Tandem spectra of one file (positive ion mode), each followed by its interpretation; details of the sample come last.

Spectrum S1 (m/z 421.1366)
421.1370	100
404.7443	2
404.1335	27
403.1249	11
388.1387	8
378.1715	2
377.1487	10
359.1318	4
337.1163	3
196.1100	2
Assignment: C21H22N2NaO6+; most likely C21H22N2O6 as [M+Na]+. No structure assigned. (p = 0.92). RT 8.3 min.
Peak formulas, by exact mass: m/z 421.1370 precursor; m/z 404.1335 C21H21N2NaO5+•; m/z 403.1249 C21H20N2NaO5+ (H2O lost); m/z 196.1100 C12H15NNa+
Candidates for C21H22N2O6 [M+Na]+, with the chance of each: COc1ccc2c(c1)N(O)C(=O)C21CC2N=C(C(C)=CC(=O)O)C3CC1OCC23 (in silico): 0.13; COc1cc(OC)c2c(c1)C13CC4C(COC1=N2)C1CC3[N+]4([O-])CC1=CC(=O)O (in silico): 0.07; none of these: 0.80

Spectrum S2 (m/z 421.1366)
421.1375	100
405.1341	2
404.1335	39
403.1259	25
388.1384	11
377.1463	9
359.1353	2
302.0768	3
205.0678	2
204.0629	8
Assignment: C21H22N2NaO6+; most likely C21H22N2O6 as [M+Na]+. No structure assigned. (p = 0.94). RT 8.3 min.
Peak formulas, by exact mass: m/z 421.1375 precursor; m/z 404.1335 C21H21N2NaO5+•; m/z 403.1259 C21H20N2NaO5+ (H2O lost); m/z 377.1463 C20H22N2NaO4+ (CO2 lost); m/z 359.1353 C20H20N2NaO3+ (CH2O3 lost); m/z 302.0768 C17H13NNaO3+; m/z 204.0629 C9H11NNaO3+
Candidates for C21H22N2O6 [M+Na]+, with the chance of each: COc1ccc2c(c1)N(O)C(=O)C21CC2N=C(C(C)=CC(=O)O)C3CC1OCC23 (in silico): 0.13; COc1cc(OC)c2c(c1)C13CC4C(COC1=N2)C1CC3[N+]4([O-])CC1=CC(=O)O (in silico): 0.07; none of these: 0.80

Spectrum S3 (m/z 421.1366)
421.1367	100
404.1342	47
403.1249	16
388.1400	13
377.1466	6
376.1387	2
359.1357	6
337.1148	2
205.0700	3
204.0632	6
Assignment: C21H22N2NaO6+; most likely C21H22N2O6 as [M+Na]+. No structure assigned. (p = 0.94). RT 8.3 min.
Peak formulas, by exact mass: m/z 421.1367 precursor; m/z 404.1342 C21H21N2NaO5+•; m/z 403.1249 C21H20N2NaO5+ (H2O lost); m/z 377.1466 C20H22N2NaO4+ (CO2 lost); m/z 359.1357 C20H20N2NaO3+ (CH2O3 lost); m/z 337.1148 C17H18N2NaO4+ (C4H4O2 lost); m/z 205.0700 C8H13O6+; m/z 204.0632 C9H11NNaO3+
Candidates for C21H22N2O6 [M+Na]+, with the chance of each: COc1ccc2c(c1)N(O)C(=O)C21CC2N=C(C(C)=CC(=O)O)C3CC1OCC23 (in silico): 0.13; COc1cc(OC)c2c(c1)C13CC4C(COC1=N2)C1CC3[N+]4([O-])CC1=CC(=O)O (in silico): 0.07; none of these: 0.80

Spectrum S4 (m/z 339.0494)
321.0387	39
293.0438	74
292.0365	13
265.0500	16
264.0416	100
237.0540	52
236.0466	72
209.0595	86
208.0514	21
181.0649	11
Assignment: C18H11O7+; most likely C18H10O7 as [M+H]+. No structure assigned. (p = 0.96). RT 8.3 min.
Peak formulas, by exact mass: m/z 293.0438 C17H9O5+ (CH2O2 lost); m/z 265.0500 C16H9O4+ (C2H2O3 lost); m/z 237.0540 C15H9O3+; m/z 236.0466 C15H8O3+•; m/z 209.0595 C14H9O2+; m/z 208.0514 C14H8O2+•

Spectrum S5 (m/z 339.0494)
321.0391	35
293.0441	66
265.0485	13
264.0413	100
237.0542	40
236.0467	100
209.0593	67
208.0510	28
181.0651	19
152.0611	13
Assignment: C18H11O7+; most likely C18H10O7 as [M+H]+. No structure assigned. (p = 0.96). RT 8.3 min.
Peak formulas, by exact mass: m/z 293.0441 C17H9O5+ (CH2O2 lost); m/z 265.0485 C16H9O4+ (C2H2O3 lost); m/z 237.0542 C15H9O3+; m/z 236.0467 C15H8O3+•; m/z 209.0593 C14H9O2+; m/z 208.0510 C14H8O2+•; m/z 152.0611 C12H8+•

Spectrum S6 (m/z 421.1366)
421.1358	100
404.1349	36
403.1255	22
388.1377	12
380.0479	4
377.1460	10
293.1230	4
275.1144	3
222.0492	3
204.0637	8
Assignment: C21H22N2NaO6+; most likely C21H22N2O6 as [M+Na]+. No structure assigned. (p = 0.91). RT 8.3 min.
Peak formulas, by exact mass: m/z 421.1358 precursor; m/z 404.1349 C21H21N2NaO5+•; m/z 403.1255 C21H20N2NaO5+ (H2O lost); m/z 377.1460 C20H22N2NaO4+ (CO2 lost); m/z 275.1144 C16H16N2NaO+
Candidates for C21H22N2O6 [M+Na]+, with the chance of each: COc1ccc2c(c1)N(O)C(=O)C21CC2N=C(C(C)=CC(=O)O)C3CC1OCC23 (in silico): 0.13; COc1cc(OC)c2c(c1)C13CC4C(COC1=N2)C1CC3[N+]4([O-])CC1=CC(=O)O (in silico): 0.07; none of these: 0.80

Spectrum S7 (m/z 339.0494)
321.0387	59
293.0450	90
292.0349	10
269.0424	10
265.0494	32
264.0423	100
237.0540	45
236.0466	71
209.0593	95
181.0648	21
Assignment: C18H11O7+; most likely C18H10O7 as [M+H]+. No structure assigned. (p = 0.96). RT 8.3 min.
Peak formulas, by exact mass: m/z 293.0450 C17H9O5+ (CH2O2 lost); m/z 265.0494 C16H9O4+ (C2H2O3 lost); m/z 237.0540 C15H9O3+; m/z 236.0466 C15H8O3+•; m/z 209.0593 C14H9O2+

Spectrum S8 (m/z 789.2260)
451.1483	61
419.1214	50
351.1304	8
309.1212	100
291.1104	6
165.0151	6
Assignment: Not annotated. RT 8.4 min.

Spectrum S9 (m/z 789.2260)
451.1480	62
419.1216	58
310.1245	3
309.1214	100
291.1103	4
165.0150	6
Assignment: Not annotated. RT 8.4 min.

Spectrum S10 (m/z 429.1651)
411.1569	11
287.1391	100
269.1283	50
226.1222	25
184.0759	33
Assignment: Formula only (level 4): C22H24N2O7, [M+H]+. RT 8.6 min.
Peak formulas, by exact mass: m/z 287.1391 C16H19N2O3+; m/z 269.1283 C16H17N2O2+; m/z 226.1222 C15H16NO+; m/z 184.0759 C12H10NO+

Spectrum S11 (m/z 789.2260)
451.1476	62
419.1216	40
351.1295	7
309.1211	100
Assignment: No confident match or formula. RT 8.6 min.

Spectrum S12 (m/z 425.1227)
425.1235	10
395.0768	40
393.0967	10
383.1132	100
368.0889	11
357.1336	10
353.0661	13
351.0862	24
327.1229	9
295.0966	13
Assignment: C23H21O8+; most likely C23H20O8 as [M+H]+. No structure assigned. (p = 0.98). RT 8.6 min.
Peak formulas, by exact mass: m/z 425.1235 precursor; m/z 395.0768 C21H15O8+ (C2H6 lost); m/z 393.0967 C22H17O7+ (CH4O lost); m/z 383.1132 C21H19O7+ (C2H2O lost); m/z 368.0889 C20H16O7+•; m/z 353.0661 C19H13O7+ (C4H8O lost); m/z 351.0862 C20H15O6+ (C3H6O2 lost); m/z 327.1229 C19H19O5+ (C4H2O3 lost); m/z 295.0966 C18H15O4+

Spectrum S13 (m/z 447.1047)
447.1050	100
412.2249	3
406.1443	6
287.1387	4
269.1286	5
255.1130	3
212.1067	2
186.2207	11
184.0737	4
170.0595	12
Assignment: Unknown. RT 8.6 min.

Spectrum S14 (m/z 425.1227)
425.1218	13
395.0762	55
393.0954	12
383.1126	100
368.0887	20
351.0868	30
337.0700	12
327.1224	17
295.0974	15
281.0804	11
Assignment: Ion formula C23H21O8+; adduct and structure open. (p = 1.00). RT 8.7 min.
Peak formulas, by exact mass: m/z 425.1218 precursor; m/z 395.0762 C21H15O8+ (C2H6 lost); m/z 393.0954 C22H17O7+ (CH4O lost); m/z 383.1126 C21H19O7+ (C2H2O lost); m/z 368.0887 C20H16O7+•; m/z 351.0868 C20H15O6+ (C3H6O2 lost); m/z 337.0700 C19H13O6+ (C4H8O2 lost); m/z 327.1224 C19H19O5+ (C4H2O3 lost); m/z 281.0804 C17H13O4+

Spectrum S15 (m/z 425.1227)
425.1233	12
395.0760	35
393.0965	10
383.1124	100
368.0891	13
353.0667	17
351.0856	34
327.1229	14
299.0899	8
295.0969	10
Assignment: Ion formula C23H21O8+; adduct and structure open. (p = 1.00). RT 8.7 min.
Peak formulas, by exact mass: m/z 425.1233 precursor; m/z 395.0760 C21H15O8+ (C2H6 lost); m/z 393.0965 C22H17O7+ (CH4O lost); m/z 383.1124 C21H19O7+ (C2H2O lost); m/z 368.0891 C20H16O7+•; m/z 351.0856 C20H15O6+ (C3H6O2 lost); m/z 327.1229 C19H19O5+ (C4H2O3 lost); m/z 299.0899 C17H15O5+; m/z 295.0969 C18H15O4+

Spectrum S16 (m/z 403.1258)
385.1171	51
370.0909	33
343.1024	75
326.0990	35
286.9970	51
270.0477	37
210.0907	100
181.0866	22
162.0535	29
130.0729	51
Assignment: C16H16FN8O4+ fits the precursor and fragments; [M+H]+ of C16H15FN8O4. Structure not assigned. RT 8.7 min.
Peak formulas, by exact mass: m/z 385.1171 C16H14FN8O3+ (H2O lost); m/z 370.0909 C15H11FN8O3+•; m/z 343.1024 C14H13N7O4+•; m/z 270.0477 C11H6N6O3+•

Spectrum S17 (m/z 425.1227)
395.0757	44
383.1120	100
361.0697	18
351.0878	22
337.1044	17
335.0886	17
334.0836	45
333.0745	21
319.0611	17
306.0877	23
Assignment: Ion formula C23H21O8+; adduct and structure open. (p = 0.95). RT 8.7 min.
Peak formulas, by exact mass: m/z 395.0757 C21H15O8+ (C2H6 lost); m/z 383.1120 C21H19O7+ (C2H2O lost); m/z 361.0697 C21H13O6+ (C2H8O2 lost); m/z 334.0836 C20H14O5+•; m/z 333.0745 C20H13O5+ (C3H8O3 lost); m/z 306.0877 C19H14O4+•
Candidates for C23H20O8 [M+H]+, with the chance of each: COCOc1c2c(c(-c3ccc4c(c3)OCO4)c3cc(OC)c(OC)cc13)C(=O)OC2: 0.20; demethylkotanin, COc1cc(C)c2c(OC)cc(=O)oc2c1-c1c(O)cc(C)c2c(OC)cc(=O)oc12: 0.08; Isokotanin B, COc1cc2oc(=O)cc(OC)c2c(C)c1-c1c(O)cc2oc(=O)cc(OC)c2c1C: 0.05; none of these: 0.67

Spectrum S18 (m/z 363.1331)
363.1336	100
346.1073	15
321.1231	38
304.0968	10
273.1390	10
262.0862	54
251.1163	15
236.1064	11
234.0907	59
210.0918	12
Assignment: C21H19N2O4+; most likely C21H18N2O4 as [M+H]+. No structure assigned. (p = 0.82). RT 8.8 min.
Peak formulas, by exact mass: m/z 363.1336 precursor; m/z 346.1073 C21H16NO4+ (NH3 lost); m/z 321.1231 C19H17N2O3+ (C2H2O lost); m/z 304.0968 C19H14NO3+ (C2H5NO lost); m/z 273.1390 C19H17N2+ (C2H2O4 lost); m/z 262.0862 C17H12NO2+; m/z 251.1163 C16H15N2O+; m/z 236.1064 C16H14NO+; m/z 234.0907 C16H12NO+; m/z 210.0918 C14H12NO+

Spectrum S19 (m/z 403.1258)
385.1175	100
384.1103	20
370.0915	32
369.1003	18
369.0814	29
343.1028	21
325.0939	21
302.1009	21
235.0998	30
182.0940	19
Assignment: No confident match or formula. RT 8.9 min.

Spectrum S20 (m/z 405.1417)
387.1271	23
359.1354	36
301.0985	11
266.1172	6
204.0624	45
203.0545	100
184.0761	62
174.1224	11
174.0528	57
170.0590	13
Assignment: Formula C21H19F3N2O3 ([M+H]+), rings plus double bonds: 12. No structure assigned. RT 8.9 min.
Peak formulas, by exact mass: m/z 359.1354 C20H18F3N2O+ (CH2O2 lost); m/z 301.0985 C16H14FN2O3+; m/z 174.0528 C8H7F3N+; m/z 170.0590 C11H8NO+

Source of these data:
Organism or sample type: Aspergillus section Flavi
Instrument: Agilent Quadrupole Time-of-Flight LC/MS
Extract: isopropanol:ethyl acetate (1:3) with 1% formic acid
Time: 7 days
Material: agar culture plugs
Medium: Czapek yeast agar (CYA)
Study: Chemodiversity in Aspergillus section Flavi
